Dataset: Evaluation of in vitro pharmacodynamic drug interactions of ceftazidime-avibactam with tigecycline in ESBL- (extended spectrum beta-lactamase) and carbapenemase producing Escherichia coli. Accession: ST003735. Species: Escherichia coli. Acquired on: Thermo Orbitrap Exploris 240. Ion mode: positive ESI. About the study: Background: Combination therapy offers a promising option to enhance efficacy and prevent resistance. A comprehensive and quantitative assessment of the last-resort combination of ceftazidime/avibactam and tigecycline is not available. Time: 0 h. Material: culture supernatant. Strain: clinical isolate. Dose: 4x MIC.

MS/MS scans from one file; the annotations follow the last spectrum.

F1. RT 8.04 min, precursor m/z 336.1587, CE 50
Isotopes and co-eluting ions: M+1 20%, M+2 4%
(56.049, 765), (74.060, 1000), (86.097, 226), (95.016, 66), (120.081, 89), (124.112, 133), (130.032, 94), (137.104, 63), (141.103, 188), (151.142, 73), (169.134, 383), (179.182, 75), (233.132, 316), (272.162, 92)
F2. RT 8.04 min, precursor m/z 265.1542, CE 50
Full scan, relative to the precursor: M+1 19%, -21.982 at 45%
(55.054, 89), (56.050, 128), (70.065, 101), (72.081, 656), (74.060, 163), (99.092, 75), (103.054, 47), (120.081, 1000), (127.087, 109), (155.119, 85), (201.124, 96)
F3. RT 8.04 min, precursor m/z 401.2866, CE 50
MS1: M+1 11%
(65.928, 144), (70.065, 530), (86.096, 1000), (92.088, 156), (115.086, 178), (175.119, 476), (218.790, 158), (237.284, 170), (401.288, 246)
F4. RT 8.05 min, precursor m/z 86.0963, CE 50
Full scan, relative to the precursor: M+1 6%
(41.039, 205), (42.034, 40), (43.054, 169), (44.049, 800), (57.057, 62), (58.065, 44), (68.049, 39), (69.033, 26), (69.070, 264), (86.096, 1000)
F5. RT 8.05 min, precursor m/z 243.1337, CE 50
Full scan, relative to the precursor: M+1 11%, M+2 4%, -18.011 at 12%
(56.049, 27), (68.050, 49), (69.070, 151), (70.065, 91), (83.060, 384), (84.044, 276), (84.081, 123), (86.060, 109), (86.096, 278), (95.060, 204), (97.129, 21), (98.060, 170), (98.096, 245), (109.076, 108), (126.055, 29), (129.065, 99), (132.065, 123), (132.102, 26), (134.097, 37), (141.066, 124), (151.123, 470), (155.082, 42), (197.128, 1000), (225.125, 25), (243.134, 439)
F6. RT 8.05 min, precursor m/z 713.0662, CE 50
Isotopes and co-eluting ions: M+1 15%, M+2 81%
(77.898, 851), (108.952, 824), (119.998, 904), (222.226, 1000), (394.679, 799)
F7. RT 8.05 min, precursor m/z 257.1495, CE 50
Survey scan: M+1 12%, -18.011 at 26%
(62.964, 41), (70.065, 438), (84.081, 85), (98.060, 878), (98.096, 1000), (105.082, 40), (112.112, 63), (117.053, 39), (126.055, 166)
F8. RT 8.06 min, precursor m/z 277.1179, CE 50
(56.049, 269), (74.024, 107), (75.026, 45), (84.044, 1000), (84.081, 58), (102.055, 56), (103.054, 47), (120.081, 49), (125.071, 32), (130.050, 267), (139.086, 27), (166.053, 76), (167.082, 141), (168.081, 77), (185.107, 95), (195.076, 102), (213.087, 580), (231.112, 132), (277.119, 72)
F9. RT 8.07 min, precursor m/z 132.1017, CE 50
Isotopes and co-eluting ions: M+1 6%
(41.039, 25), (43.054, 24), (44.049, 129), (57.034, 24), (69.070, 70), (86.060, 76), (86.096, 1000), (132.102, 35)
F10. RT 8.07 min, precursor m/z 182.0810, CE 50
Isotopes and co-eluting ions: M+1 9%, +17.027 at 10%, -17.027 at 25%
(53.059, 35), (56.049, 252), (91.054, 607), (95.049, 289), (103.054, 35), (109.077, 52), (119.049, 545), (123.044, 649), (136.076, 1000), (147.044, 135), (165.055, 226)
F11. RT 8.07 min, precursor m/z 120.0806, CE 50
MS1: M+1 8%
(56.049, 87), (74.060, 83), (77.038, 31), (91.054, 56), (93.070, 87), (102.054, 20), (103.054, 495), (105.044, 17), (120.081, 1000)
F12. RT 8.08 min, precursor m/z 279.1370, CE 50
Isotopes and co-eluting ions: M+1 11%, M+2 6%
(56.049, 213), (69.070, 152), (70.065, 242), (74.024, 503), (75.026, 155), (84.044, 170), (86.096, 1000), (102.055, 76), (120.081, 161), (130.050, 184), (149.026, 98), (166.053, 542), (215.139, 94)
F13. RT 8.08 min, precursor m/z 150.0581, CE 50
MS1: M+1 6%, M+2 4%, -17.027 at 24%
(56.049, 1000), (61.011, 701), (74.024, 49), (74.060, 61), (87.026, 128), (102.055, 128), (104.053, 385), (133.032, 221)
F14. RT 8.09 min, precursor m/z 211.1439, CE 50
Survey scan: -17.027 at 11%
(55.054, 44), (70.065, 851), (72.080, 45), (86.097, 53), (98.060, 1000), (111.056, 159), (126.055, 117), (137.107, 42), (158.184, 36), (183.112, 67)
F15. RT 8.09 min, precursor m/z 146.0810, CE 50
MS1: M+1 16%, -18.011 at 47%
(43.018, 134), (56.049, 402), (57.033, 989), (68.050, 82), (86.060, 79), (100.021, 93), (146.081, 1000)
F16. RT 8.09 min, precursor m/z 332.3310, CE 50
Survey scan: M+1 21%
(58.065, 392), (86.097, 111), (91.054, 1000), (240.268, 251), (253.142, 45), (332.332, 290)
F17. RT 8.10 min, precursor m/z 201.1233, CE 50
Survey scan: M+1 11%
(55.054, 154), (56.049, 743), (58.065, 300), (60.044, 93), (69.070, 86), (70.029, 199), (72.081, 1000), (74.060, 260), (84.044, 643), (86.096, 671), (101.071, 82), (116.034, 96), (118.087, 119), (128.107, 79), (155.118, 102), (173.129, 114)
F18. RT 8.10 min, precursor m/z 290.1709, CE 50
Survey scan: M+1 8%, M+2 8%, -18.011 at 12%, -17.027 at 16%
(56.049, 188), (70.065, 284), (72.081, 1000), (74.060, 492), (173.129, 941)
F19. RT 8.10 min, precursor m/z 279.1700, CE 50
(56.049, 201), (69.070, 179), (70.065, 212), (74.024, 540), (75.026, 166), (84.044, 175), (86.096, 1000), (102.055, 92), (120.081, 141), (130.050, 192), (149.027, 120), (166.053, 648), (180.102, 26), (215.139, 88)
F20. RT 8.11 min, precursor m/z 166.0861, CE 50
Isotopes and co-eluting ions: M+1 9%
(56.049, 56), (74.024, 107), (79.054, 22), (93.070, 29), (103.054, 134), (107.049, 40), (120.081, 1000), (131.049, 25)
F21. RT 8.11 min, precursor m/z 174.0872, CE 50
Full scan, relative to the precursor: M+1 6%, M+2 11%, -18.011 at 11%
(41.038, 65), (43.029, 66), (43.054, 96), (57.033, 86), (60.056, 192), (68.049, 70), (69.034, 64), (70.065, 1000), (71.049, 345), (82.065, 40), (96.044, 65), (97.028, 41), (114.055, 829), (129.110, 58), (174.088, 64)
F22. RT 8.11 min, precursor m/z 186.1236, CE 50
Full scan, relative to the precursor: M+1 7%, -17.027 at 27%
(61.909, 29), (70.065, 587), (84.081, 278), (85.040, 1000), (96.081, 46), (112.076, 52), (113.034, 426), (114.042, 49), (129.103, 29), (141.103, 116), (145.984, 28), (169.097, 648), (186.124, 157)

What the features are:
F1 (336.1587): Likely formula C13H25N3O5S ([M+H]+, ion C13H26N3O5S+). Likely class: Polypeptides.
F2 (265.1542): Assigned ions: 120.081 C8H10N+, 72.081 C4H10N+. Composition C14H21N2O3+; not identified further. Likely class: Carboxylic acids and derivatives. Estimated probability 1.00.
F3 (401.2866): Composition C18H37N6O4+; not identified further. Likely class: Polypeptides. Estimated probability 1.00.
F4 (86.0963): Composition C5H12N+; not identified further. May be an in-source fragment.
F5 (243.1337): Composition C11H19N2O4+; not identified further. Likely class: Carboxylic acids and derivatives. May be an in-source fragment.
F6 (713.0662): No annotation.
F7 (257.1495): Composition C12H21N2O4+; not identified further. Likely class: Carboxylic acids and derivatives. Estimated probability 0.90.
Structure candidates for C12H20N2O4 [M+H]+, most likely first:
  0.06 CCC(C)C(NC(=O)C1CCCN1C=O)C(=O)O (in silico)
  0.04 CC(C)CC(NC(=O)C1CCCN1C=O)C(=O)O (in silico)
  0.90 something else
F8 (277.1179): Composition C14H17N2O4+; not identified further. Likely class: Carboxylic acids and derivatives. May be an in-source fragment.
F9 (132.1017): Neutral losses: CH2O2 (formic acid (or H2O + CO)) to 86.096, C4H8O2 (C4H8O2) to 44.049. Marker ions: 86.096 leucine/isoleucine immonium. [M+H]+ of C6H13NO2. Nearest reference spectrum Leucine, CC(C)CC(N)C(=O)O; the fit is partial, so an isomer is as likely. The spectrum does not separate it from Norleucine (CCCCC(N)C(=O)O). Compound class: Organic acids and derivatives / Carboxylic acids and derivatives.
F10 (182.0810): Neutral formula C9H11NO3 ([M+H]+); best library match Tyrosine, SMILES c1cc(CC(N)C(=O)O)ccc1O. Belongs to Carboxylic acids and derivatives.
F11 (120.0806): Composition C8H10N+; not identified further. May be an in-source fragment.
F12 (279.1370): Likely formula C11H22N2O4S ([M+H]+, ion C11H23N2O4S+). Likely class: Carboxylic acids and derivatives. Estimated probability 1.00.
Structure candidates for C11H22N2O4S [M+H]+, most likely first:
  0.32 Ile-Met(O), CCC(C)C(N)C(=O)NC(CC[S+](C)[O-])C(=O)O
  0.09 CC(C)CC(N)C(=O)NC(CCS(C)=O)C(=O)O
  0.59 something else
F13 (150.0581): Losses: CH2O2 (formic acid (or H2O + CO)) to 104.053. C5H11NO2S, seen as [M+H]+. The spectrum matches Methionine, CSCCC(N)C(=O)O (MSI level 2). (Carboxylic acids and derivatives)
F14 (211.1439): Composition C11H19N2O2+; not identified further. Likely class: Carboxylic acids and derivatives.
F15 (146.0810): Composition C6H12NO3+; not identified further.
F16 (332.3310): Fragments: 240.268 C16H34N+, 91.054 C7H7+, 86.097 C5H12N+, 58.065 C3H8N+. Composition C23H42N+; not identified further. Likely class: Benzene and substituted derivatives. Estimated probability 1.00.
F17 (201.1233): Composition C9H17N2O3+; not identified further.
F18 (290.1709): Likely formula C12H23N3O5 ([M+H]+, ion C12H24N3O5+).
Structure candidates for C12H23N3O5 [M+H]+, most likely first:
  0.13 Thr-Val-Ala, CC(NC(=O)C(NC(=O)C(N)C(C)O)C(C)C)C(=O)O
  0.03 Thr-Ala-Val, CC(NC(=O)C(N)C(C)O)C(=O)NC(C(=O)O)C(C)C
  0.84 something else
F19 (279.1700): Composition C15H23N2O3+; not identified further. Likely class: Carboxylic acids and derivatives.
Structure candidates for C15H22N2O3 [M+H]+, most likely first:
  0.06 H-Ile-Phe, CCC(C)C(N)C(=O)NC(Cc1ccccc1)C(=O)O
  0.04 H-Leu-Phe-OH, CC(C)CC(N)C(=O)NC(Cc1ccccc1)C(=O)O
  0.90 something else
F20 (166.0861): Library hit: Phenylalanine; C9H11NO2; [M+H]+; NC(Cc1ccccc1)C(=O)O. Belongs to Organic acids and derivatives / Carboxylic acids and derivatives.
F21 (174.0872): Likely formula C6H11N3O3 ([M+H]+, ion C6H12N3O3+). Likely class: Carboxylic acids and derivatives. Estimated probability 0.86.
Structure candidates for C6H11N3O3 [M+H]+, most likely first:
  0.48 2-oxoarginine, N=C(N)NCCCC(=O)C(=O)O
  0.04 5-(hydrazinylmethylideneamino)-2-oxopentanoic acid, NN=CNCCCC(=O)C(=O)O
  0.48 something else
F22 (186.1236): Composition C8H16N3O2+; not identified further. Likely class: Carboxylic acids and derivatives.
Structure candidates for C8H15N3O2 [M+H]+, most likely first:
  0.34 NCCCCC1NC(=O)CNC1=O
  0.66 something else
